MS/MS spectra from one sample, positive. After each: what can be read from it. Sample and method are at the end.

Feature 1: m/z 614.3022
(197.1277,100) "C10H17N2O2+";(243.1335,67) "C11H19N2O4+";(241.0824,48) "C13H11N3O2+•";(259.0919,39) "C10H15N2O6+";(354.1652,39);(225.1218,35) "C11H17N2O3+";(102.0542,31) "C4H8NO2+";(229.1546,27) "C11H21N2O3+";(120.0793,19) "C8H10N+";(231.1014,12) "C14H15O3+";(198.1309,11);(261.1424,11) "C11H21N2O5+";(213.0860,11) "C9H13N2O4+";(136.0754,10) "C8H10NO+";(195.0760,10) "C9H11N2O3+";(132.1005,10) "C6H14NO2+";(242.0832,9);(355.1651,9)
ID: Composition C27H44N5O11+; not identified further. Retention 6.0 min.

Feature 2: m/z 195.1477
(137.0689,100) "C7H9N2O+ (loss of C4H10)";(195.1473,49) "C11H19N2O+ precursor";(180.1233,29) "C10H16N2O+•";(125.1054,17) "C7H13N2+ (loss of C4H6O)";(138.0714,11);(153.1013,7) "C8H13N2O+ (loss of C3H6)";(154.0697,5);(152.0948,5);(135.0417,5);(167.1514,4);(139.1255,4);(151.0824,4);(166.1091,3)
ID: Composition C11H19N2O+; not identified further. Retention 6.6 min.

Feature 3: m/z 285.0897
(172.0051,100) "C6H6NO3S+ (loss of C6H11NO)";(183.0216,18) "C7H7N2O2S+ (loss of C5H10O2)";(153.9955,13) "C6H4NO2S+ (loss of C6H13NO2)";(239.0828,9) "C11H15N2O2S+ (loss of CH2O2)";(174.0004,7);(173.0100,5);(240.0826,5);(240.1091,4);(221.0719,4);(211.1820,3);(219.1777,3);(117.0701,3);(283.1299,3)
ID: Ion C12H17N2O4S+, likely [M+H]+ of C12H16N2O4S; structure open. Likely class: Carboxylic acids and derivatives. Retention 7.1 min.
Chance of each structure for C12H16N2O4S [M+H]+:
- CC(=O)c1nc(C(=O)NC(CC(C)C)C(=O)O)cs1 (in silico) 0.21
- not listed 0.79

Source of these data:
Species: Staphylococcus aureus
Acquired on: maXis
Sample: method: C18 reversed phase, ESI positive, maXis Q-TOF; strain: JE2; material: culture supernatant XAD16 extract; medium: BHI liquid medium; treatment: monoculture; setting: anaerobic culture
Data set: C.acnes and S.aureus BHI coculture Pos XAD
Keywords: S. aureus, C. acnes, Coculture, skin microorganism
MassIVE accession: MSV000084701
